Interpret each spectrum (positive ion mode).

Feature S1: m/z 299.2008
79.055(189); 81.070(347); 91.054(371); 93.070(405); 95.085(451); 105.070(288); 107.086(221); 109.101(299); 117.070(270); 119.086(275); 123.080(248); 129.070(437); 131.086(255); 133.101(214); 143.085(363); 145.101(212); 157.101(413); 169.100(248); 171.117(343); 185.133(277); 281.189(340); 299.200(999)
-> The ion is C20H27O2+. Estimated probability 1.00. RT 9.8 min.
Peak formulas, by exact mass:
  79.055 C6H7+
  81.070 C6H9+
  91.054 C7H7+
  93.070 C7H9+
  95.085 C7H11+
  105.070 C8H9+ loss of C12H18O2
  107.086 C8H11+ loss of C12H16O2
  109.101 C8H13+ loss of C12H14O2
  117.070 C9H9+ loss of C11H18O2
  119.086 C9H11+ loss of C11H16O2
  123.080 C8H11O+ loss of C12H16O
  129.070 C10H9+ loss of C10H18O2
  131.086 C10H11+ loss of C10H16O2
  133.101 C10H13+ loss of C10H14O2
  143.085 C11H11+ loss of C9H16O2
  145.101 C11H13+ loss of C9H14O2
  157.101 C12H13+ loss of C8H14O2
  171.117 C13H15+ loss of C7H12O2
  185.133 C14H17+ loss of C6H10O2
  281.189 C20H25O+ loss of H2O
  299.200 C20H27O2+ precursor

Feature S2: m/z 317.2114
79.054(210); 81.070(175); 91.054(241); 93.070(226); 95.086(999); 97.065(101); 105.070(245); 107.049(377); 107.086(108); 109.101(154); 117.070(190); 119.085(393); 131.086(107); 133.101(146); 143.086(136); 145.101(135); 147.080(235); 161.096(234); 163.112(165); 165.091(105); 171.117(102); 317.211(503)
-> The ion is C20H29O3+. Estimated probability 1.00. RT 9.4 min.
Peak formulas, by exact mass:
  79.054 C6H7+
  81.070 C6H9+
  91.054 C7H7+
  93.070 C7H9+
  95.086 C7H11+
  97.065 C6H9O+
  105.070 C8H9+
  107.049 C7H7O+
  107.086 C8H11+
  109.101 C8H13+
  117.070 C9H9+
  119.085 C9H11+ loss of C11H18O3
  131.086 C10H11+ loss of C10H18O3
  133.101 C10H13+ loss of C10H16O3
  143.086 C11H11+ loss of C9H18O3
  145.101 C11H13+ loss of C9H16O3
  147.080 C10H11O+ loss of C10H18O2
  161.096 C11H13O+ loss of C9H16O2
  163.112 C11H15O+ loss of C9H14O2
  165.091 C10H13O2+ loss of C10H16O
  171.117 C13H15+ loss of C7H14O3
  317.211 C20H29O3+ precursor

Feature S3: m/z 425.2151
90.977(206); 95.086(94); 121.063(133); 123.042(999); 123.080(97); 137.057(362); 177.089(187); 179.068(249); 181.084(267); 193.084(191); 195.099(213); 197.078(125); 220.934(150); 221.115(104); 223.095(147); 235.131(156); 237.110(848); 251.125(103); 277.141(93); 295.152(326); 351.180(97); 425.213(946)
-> Likely formula C20H34O8 ([M+Na]+, ion C20H34NaO8+). Estimated probability 0.90. RT 9.4 min.
Peak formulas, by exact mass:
  95.086 C7H11+
  121.063 C6H10NaO+
  123.042 C5H8NaO2+
  123.080 C8H11O+
  137.057 C6H10NaO2+
  177.089 C9H14NaO2+
  179.068 C8H12NaO3+
  181.084 C8H14NaO3+
  193.084 C9H14NaO3+
  195.099 C9H16NaO3+
  197.078 C8H14NaO4+
  221.115 C11H18NaO3+
  223.095 C10H16NaO4+
  235.131 C12H20NaO3+ loss of C8H14O5
  237.110 C11H18NaO4+ loss of C9H16O4
  251.125 C12H20NaO4+ loss of C8H14O4
  277.141 C14H22NaO4+ loss of C6H12O4
  295.152 C14H24NaO5+ loss of C6H10O3
  351.180 C19H27O6+ loss of CH7NaO2
  425.213 C20H34NaO8+ precursor

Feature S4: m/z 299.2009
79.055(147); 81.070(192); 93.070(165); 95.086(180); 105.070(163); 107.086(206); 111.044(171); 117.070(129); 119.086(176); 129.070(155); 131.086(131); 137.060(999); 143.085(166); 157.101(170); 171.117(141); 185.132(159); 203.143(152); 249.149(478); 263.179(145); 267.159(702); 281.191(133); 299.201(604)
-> The ion is C20H27O2+. Estimated probability 1.00. RT 9.1 min.
Peak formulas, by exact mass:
  79.055 C6H7+
  81.070 C6H9+
  93.070 C7H9+
  95.086 C7H11+
  105.070 C8H9+ loss of C12H18O2
  107.086 C8H11+ loss of C12H16O2
  111.044 C6H7O2+ loss of C14H20
  117.070 C9H9+ loss of C11H18O2
  119.086 C9H11+ loss of C11H16O2
  129.070 C10H9+ loss of C10H18O2
  131.086 C10H11+ loss of C10H16O2
  137.060 C8H9O2+ loss of C12H18
  143.085 C11H11+ loss of C9H16O2
  157.101 C12H13+ loss of C8H14O2
  171.117 C13H15+ loss of C7H12O2
  185.132 C14H17+ loss of C6H10O2
  203.143 C14H19O+ loss of C6H8O
  263.179 C20H23+ loss of 2 H2O
  281.191 C20H25O+ loss of H2O
  299.201 C20H27O2+ precursor

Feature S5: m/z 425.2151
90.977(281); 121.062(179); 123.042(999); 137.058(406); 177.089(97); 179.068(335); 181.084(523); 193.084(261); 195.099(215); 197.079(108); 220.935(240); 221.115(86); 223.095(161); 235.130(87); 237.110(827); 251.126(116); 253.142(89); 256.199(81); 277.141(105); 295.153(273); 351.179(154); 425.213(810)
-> Likely formula C20H34O8 ([M+Na]+, ion C20H34NaO8+). Estimated probability 0.90. RT 9.1 min.
Peak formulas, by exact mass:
  121.062 C6H10NaO+
  123.042 C5H8NaO2+
  137.058 C6H10NaO2+
  177.089 C9H14NaO2+
  179.068 C8H12NaO3+
  181.084 C8H14NaO3+
  193.084 C9H14NaO3+
  195.099 C9H16NaO3+
  197.079 C8H14NaO4+
  221.115 C11H18NaO3+
  223.095 C10H16NaO4+
  235.130 C12H20NaO3+ loss of C8H14O5
  237.110 C11H18NaO4+ loss of C9H16O4
  251.126 C12H20NaO4+ loss of C8H14O4
  253.142 C12H22NaO4+ loss of C8H12O4
  277.141 C14H22NaO4+ loss of C6H12O4
  295.153 C14H24NaO5+ loss of C6H10O3
  351.179 C17H28NaO6+ loss of C3H6O2
  425.213 C20H34NaO8+ precursor

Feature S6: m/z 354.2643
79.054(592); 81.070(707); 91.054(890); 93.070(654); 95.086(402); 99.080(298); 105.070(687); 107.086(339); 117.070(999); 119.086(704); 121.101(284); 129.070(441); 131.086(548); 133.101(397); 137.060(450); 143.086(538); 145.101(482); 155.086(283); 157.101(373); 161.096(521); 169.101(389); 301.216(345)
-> Likely formula C20H32O4 ([M+NH4]+, ion C20H36NO4+). Estimated probability 0.98. RT 10.0 min.
Peak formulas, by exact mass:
  79.054 C6H7+
  81.070 C6H9+
  91.054 C7H7+
  93.070 C7H9+
  95.086 C7H11+
  99.080 C6H11O+
  105.070 C8H9+
  107.086 C8H11+
  117.070 C9H9+
  119.086 C9H11+
  121.101 C9H13+
  129.070 C10H9+
  131.086 C10H11+
  133.101 C10H13+
  137.060 C8H9O2+
  143.086 C11H11+
  145.101 C11H13+
  155.086 C12H11+ loss of C8H25NO4
  157.101 C12H13+ loss of C8H23NO4
  161.096 C11H13O+ loss of C9H23NO3
  169.101 C13H13+ loss of C7H23NO4
  301.216 C20H29O2+ loss of 2 H2O + NH3

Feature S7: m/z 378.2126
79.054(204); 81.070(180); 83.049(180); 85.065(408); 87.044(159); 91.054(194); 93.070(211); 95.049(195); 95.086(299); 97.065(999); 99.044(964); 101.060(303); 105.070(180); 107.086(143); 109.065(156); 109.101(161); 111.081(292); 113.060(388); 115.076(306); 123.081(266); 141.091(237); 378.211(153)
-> The ion is C17H32NO8+. Estimated probability 0.95. RT 9.9 min.
Peak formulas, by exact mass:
  79.054 C6H7+
  81.070 C6H9+
  83.049 C5H7O+
  85.065 C5H9O+
  87.044 C4H7O2+
  91.054 C7H7+
  93.070 C7H9+
  95.049 C6H7O+
  95.086 C7H11+
  97.065 C6H9O+
  99.044 C5H7O2+
  101.060 C5H9O2+
  105.070 C8H9+
  107.086 C8H11+
  109.065 C7H9O+
  109.101 C8H13+
  111.081 C7H11O+
  113.060 C6H9O2+
  115.076 C6H11O2+
  123.081 C8H11O+
  141.091 C8H13O2+
  378.211 C17H32NO8+ precursor
Candidates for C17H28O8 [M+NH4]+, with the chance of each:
  C(OCC(COCC1CO1)(COCC1CO1)COCC1CO1)C1CO1, p=25%
  not listed, p=75%

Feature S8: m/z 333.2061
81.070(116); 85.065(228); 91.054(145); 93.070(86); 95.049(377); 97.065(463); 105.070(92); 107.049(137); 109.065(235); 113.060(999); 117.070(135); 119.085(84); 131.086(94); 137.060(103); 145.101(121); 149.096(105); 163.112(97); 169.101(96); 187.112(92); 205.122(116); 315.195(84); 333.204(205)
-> Likely formula C20H28O4 ([M+H]+, ion C20H29O4+). Estimated probability 0.74. RT 9.3 min.
Peak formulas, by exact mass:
  81.070 C6H9+
  85.065 C5H9O+
  91.054 C7H7+
  93.070 C7H9+
  95.049 C6H7O+
  97.065 C6H9O+
  105.070 C8H9+
  107.049 C7H7O+
  109.065 C7H9O+
  113.060 C6H9O2+
  117.070 C9H9+
  119.085 C9H11+
  131.086 C10H11+
  137.060 C8H9O2+ loss of C12H20O2
  145.101 C11H13+ loss of C9H16O4
  149.096 C10H13O+ loss of C10H16O3
  163.112 C11H15O+ loss of C9H14O3
  169.101 C13H13+ loss of C7H16O4
  187.112 C13H15O+ loss of C7H14O3
  205.122 C13H17O2+ loss of C7H12O2
  315.195 C20H27O3+ loss of H2O
  333.204 C20H29O4+ precursor

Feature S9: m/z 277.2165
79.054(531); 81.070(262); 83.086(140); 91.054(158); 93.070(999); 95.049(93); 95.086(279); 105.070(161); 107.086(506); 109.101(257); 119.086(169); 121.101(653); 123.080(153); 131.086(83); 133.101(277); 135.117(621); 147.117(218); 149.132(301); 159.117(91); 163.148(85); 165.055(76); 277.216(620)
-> The ion is C18H29O2+. Estimated probability 1.00. RT 10.1 min.
Peak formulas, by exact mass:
  79.054 C6H7+ loss of C12H22O2
  81.070 C6H9+ loss of C12H20O2
  83.086 C6H11+ loss of C12H18O2
  91.054 C7H7+ loss of C11H22O2
  93.070 C7H9+ loss of C11H20O2
  95.049 C6H7O+ loss of C12H22O
  95.086 C7H11+ loss of C11H18O2
  105.070 C8H9+ loss of C10H20O2
  107.086 C8H11+ loss of C10H18O2
  109.101 C8H13+ loss of C10H16O2
  119.086 C9H11+ loss of C9H18O2
  121.101 C9H13+ loss of C9H16O2
  123.080 C8H11O+ loss of C10H18O
  131.086 C10H11+ loss of C8H18O2
  133.101 C10H13+ loss of C8H16O2
  135.117 C10H15+ loss of C8H14O2
  147.117 C11H15+ loss of C7H14O2
  149.132 C11H17+ loss of C7H12O2
  159.117 C12H15+ loss of C6H14O2
  163.148 C12H19+ loss of C6H10O2
  277.216 C18H29O2+ precursor

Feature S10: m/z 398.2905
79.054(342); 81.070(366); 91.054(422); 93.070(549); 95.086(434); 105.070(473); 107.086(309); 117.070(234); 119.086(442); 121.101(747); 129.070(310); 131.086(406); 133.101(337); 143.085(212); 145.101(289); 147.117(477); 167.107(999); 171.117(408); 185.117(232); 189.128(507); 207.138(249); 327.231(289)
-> Likely formula C22H36O5 ([M+NH4]+, ion C22H40NO5+). Estimated probability 0.96. RT 8.8 min.
Peak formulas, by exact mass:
  79.054 C6H7+
  81.070 C6H9+
  91.054 C7H7+
  93.070 C7H9+
  95.086 C7H11+
  105.070 C8H9+
  107.086 C8H11+
  117.070 C9H9+
  119.086 C9H11+
  121.101 C9H13+
  129.070 C10H9+
  131.086 C10H11+
  133.101 C10H13+
  143.085 C11H11+
  145.101 C11H13+
  147.117 C11H15+
  167.107 C10H15O2+
  171.117 C13H15+
  185.117 C10H17O3+
  189.128 C13H17O+
  207.138 C13H19O2+ loss of C9H21NO3
  327.231 C22H31O2+ loss of H9NO3

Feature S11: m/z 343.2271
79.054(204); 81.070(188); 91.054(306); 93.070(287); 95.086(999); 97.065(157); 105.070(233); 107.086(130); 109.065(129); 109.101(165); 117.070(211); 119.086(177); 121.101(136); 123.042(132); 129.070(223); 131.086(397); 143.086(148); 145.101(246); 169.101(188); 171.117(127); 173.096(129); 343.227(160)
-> The ion is C22H31O3+. Estimated probability 1.00. RT 9.9 min.
Peak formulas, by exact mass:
  79.054 C6H7+
  81.070 C6H9+
  91.054 C7H7+
  93.070 C7H9+
  95.086 C7H11+
  97.065 C6H9O+
  105.070 C8H9+
  107.086 C8H11+
  109.065 C7H9O+
  109.101 C8H13+
  117.070 C9H9+
  119.086 C9H11+
  121.101 C9H13+
  129.070 C10H9+
  131.086 C10H11+
  143.086 C11H11+
  145.101 C11H13+ loss of C11H18O3
  169.101 C13H13+ loss of C9H18O3
  171.117 C13H15+ loss of C9H16O3
  173.096 C12H13O+ loss of C10H18O2
  343.227 C22H31O3+ precursor

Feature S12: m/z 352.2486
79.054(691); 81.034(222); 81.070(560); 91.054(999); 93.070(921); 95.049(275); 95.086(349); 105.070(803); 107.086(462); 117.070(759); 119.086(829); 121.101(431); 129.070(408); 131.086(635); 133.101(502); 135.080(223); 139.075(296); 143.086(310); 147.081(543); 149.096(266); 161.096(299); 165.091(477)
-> Likely formula C20H30O4 ([M+NH4]+, ion C20H34NO4+). Estimated probability 0.98. RT 9.8 min.
Peak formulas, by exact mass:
  79.054 C6H7+
  81.034 C5H5O+
  81.070 C6H9+
  91.054 C7H7+
  93.070 C7H9+
  95.049 C6H7O+
  95.086 C7H11+
  105.070 C8H9+
  107.086 C8H11+
  117.070 C9H9+
  119.086 C9H11+
  121.101 C9H13+
  129.070 C10H9+
  131.086 C10H11+
  133.101 C10H13+
  135.080 C9H11O+
  139.075 C8H11O2+
  143.086 C11H11+
  147.081 C10H11O+
  149.096 C10H13O+
  161.096 C11H13O+ loss of C9H21NO3
  165.091 C10H13O2+ loss of C10H21NO2

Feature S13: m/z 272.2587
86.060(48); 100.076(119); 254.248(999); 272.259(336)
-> Likely formula C16H33NO2 ([M+H]+, ion C16H34NO2+). Estimated probability 0.80. RT 9.0 min.
Peak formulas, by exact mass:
  86.060 C4H8NO+ loss of C12H26O
  100.076 C5H10NO+ loss of C11H24O
  254.248 C16H32NO+ loss of H2O
  272.259 C16H34NO2+ precursor
Candidates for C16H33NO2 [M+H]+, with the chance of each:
  CCCCCCCCCCCCN1CCOC(O)C1 (in silico), p=11%
  not listed, p=89%

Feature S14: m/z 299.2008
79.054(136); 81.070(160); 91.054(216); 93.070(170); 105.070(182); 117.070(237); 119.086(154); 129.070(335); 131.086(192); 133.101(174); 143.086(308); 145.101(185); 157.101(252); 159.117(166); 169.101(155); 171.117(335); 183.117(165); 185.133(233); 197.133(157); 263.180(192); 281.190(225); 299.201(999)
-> The ion is C20H27O2+. Estimated probability 1.00. RT 9.7 min.
Peak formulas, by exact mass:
  79.054 C6H7+
  81.070 C6H9+
  91.054 C7H7+
  93.070 C7H9+
  105.070 C8H9+ loss of C12H18O2
  117.070 C9H9+ loss of C11H18O2
  119.086 C9H11+ loss of C11H16O2
  129.070 C10H9+ loss of C10H18O2
  131.086 C10H11+ loss of C10H16O2
  133.101 C10H13+ loss of C10H14O2
  143.086 C11H11+ loss of C9H16O2
  145.101 C11H13+ loss of C9H14O2
  157.101 C12H13+ loss of C8H14O2
  159.117 C12H15+ loss of C8H12O2
  169.101 C13H13+ loss of C7H14O2
  171.117 C13H15+ loss of C7H12O2
  183.117 C14H15+ loss of C6H12O2
  185.133 C14H17+ loss of C6H10O2
  197.133 C15H17+ loss of C5H10O2
  263.180 C20H23+ loss of 2 H2O
  281.190 C20H25O+ loss of H2O
  299.201 C20H27O2+ precursor

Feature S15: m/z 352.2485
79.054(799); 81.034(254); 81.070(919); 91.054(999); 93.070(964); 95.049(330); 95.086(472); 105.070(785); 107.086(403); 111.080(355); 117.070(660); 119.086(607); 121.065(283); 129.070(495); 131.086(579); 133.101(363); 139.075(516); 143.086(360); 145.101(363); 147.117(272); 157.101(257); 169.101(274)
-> Likely formula C20H30O4 ([M+NH4]+, ion C20H34NO4+). Estimated probability 0.98. RT 9.7 min.
Peak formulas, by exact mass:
  79.054 C6H7+
  81.034 C5H5O+
  81.070 C6H9+
  91.054 C7H7+
  93.070 C7H9+
  95.049 C6H7O+
  95.086 C7H11+
  105.070 C8H9+
  107.086 C8H11+
  111.080 C7H11O+
  117.070 C9H9+
  119.086 C9H11+
  121.065 C8H9O+
  129.070 C10H9+
  131.086 C10H11+
  133.101 C10H13+
  139.075 C8H11O2+
  143.086 C11H11+
  145.101 C11H13+
  147.117 C11H15+
  157.101 C12H13+ loss of C8H21NO4
  169.101 C13H13+ loss of C7H21NO4

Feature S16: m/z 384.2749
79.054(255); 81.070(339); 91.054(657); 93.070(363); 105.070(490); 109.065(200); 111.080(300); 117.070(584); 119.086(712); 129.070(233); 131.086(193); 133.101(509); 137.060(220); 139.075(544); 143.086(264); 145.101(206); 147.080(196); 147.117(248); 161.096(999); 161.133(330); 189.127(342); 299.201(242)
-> The ion is C21H38NO5+. Estimated probability 0.99. RT 9.1 min.
Peak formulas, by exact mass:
  79.054 C6H7+
  81.070 C6H9+
  91.054 C7H7+
  93.070 C7H9+
  105.070 C8H9+
  109.065 C7H9O+
  111.080 C7H11O+
  117.070 C9H9+
  119.086 C9H11+
  129.070 C10H9+
  131.086 C10H11+
  133.101 C10H13+
  137.060 C8H9O2+
  139.075 C8H11O2+
  143.086 C11H11+
  145.101 C11H13+
  147.080 C10H11O+
  147.117 C11H15+
  161.096 C11H13O+
  161.133 C12H17+
  189.127 C13H17O+ loss of C8H21NO4
  299.201 C20H27O2+ loss of CH11NO3

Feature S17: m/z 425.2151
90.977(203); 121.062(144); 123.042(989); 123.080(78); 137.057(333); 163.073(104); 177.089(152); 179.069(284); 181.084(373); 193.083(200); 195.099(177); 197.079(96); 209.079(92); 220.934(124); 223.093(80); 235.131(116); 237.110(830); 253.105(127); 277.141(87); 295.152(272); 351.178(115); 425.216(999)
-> Likely formula C20H34O8 ([M+Na]+, ion C20H34NaO8+). Estimated probability 0.91. RT 9.3 min.
Peak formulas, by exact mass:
  121.062 C6H10NaO+
  123.042 C5H8NaO2+
  123.080 C8H11O+
  137.057 C6H10NaO2+
  163.073 C8H12NaO2+
  177.089 C9H14NaO2+
  179.069 C8H12NaO3+
  181.084 C8H14NaO3+
  193.083 C9H14NaO3+
  195.099 C9H16NaO3+
  197.079 C8H14NaO4+
  209.079 C9H14NaO4+
  235.131 C12H20NaO3+ loss of C8H14O5
  237.110 C11H18NaO4+ loss of C9H16O4
  253.105 C11H18NaO5+ loss of C9H16O3
  277.141 C14H22NaO4+ loss of C6H12O4
  295.152 C14H24NaO5+ loss of C6H10O3
  351.178 C17H28NaO6+ loss of C3H6O2
  425.216 C20H34NaO8+ precursor

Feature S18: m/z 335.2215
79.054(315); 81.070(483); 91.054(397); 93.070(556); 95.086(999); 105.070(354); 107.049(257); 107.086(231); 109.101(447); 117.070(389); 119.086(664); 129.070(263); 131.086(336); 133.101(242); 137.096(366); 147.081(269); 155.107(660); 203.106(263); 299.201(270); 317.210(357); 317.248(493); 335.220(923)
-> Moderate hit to 7-hydroxy-1,4a-dimethyl-9-oxo-7-propan-2-yl-2,3,4,4b,5,6,10,10a-octahydrophenanthrene-1-carboxylic acid, CC(C)C1(O)C=C2C(=O)CC3C(C)(C(=O)O)CCCC3(C)C2CC1; C20H30O4 as [M+H]+. The formula is firmer than the structure. Belongs to Lipids and lipid-like molecules / Prenol lipids. RT 9.8 min.
Peak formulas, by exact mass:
  79.054 C6H7+
  81.070 C6H9+
  91.054 C7H7+
  93.070 C7H9+
  95.086 C7H11+
  105.070 C8H9+
  107.049 C7H7O+
  107.086 C8H11+
  109.101 C8H13+
  117.070 C9H9+
  119.086 C9H11+
  129.070 C10H9+
  131.086 C10H11+
  133.101 C10H13+
  147.081 C10H11O+ loss of C10H20O3
  335.220 C20H31O4+ precursor

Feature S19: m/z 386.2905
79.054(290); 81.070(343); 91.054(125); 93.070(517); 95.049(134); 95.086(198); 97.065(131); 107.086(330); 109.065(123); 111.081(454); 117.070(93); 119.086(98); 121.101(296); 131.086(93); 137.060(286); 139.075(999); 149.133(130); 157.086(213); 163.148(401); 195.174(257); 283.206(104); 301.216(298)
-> The ion is C21H40NO5+. Estimated probability 1.00. RT 9.6 min.
Peak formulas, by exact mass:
  79.054 C6H7+
  81.070 C6H9+
  91.054 C7H7+
  93.070 C7H9+
  95.049 C6H7O+
  95.086 C7H11+
  97.065 C6H9O+
  107.086 C8H11+
  109.065 C7H9O+
  111.081 C7H11O+
  117.070 C9H9+
  119.086 C9H11+
  121.101 C9H13+
  131.086 C10H11+
  137.060 C8H9O2+
  139.075 C8H11O2+
  149.133 C11H17+
  157.086 C8H13O3+
  163.148 C12H19+
  195.174 C13H23O+ loss of C8H17NO4
  283.206 C20H27O+ loss of CH13NO4
  301.216 C20H29O2+ loss of CH11NO3

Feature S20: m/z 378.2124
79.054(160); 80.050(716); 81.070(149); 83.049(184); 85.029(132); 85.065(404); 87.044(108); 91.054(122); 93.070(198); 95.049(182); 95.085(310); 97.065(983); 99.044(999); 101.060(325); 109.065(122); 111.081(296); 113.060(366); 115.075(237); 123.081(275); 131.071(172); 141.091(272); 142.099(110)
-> Tentative composition C17H32NO8+. Estimated probability 0.83. RT 9.8 min.
Peak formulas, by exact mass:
  79.054 C6H7+
  81.070 C6H9+
  83.049 C5H7O+
  85.029 C4H5O2+
  85.065 C5H9O+
  87.044 C4H7O2+
  91.054 C7H7+
  93.070 C7H9+
  95.049 C6H7O+
  95.085 C7H11+
  97.065 C6H9O+
  99.044 C5H7O2+
  101.060 C5H9O2+
  109.065 C7H9O+
  111.081 C7H11O+
  113.060 C6H9O2+
  115.075 C6H11O2+
  123.081 C8H11O+
  131.071 C6H11O3+
  141.091 C8H13O2+

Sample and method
Source given for the study: Coral
Acquired on: Q Exactive
Project: Coral Organelles
Accession: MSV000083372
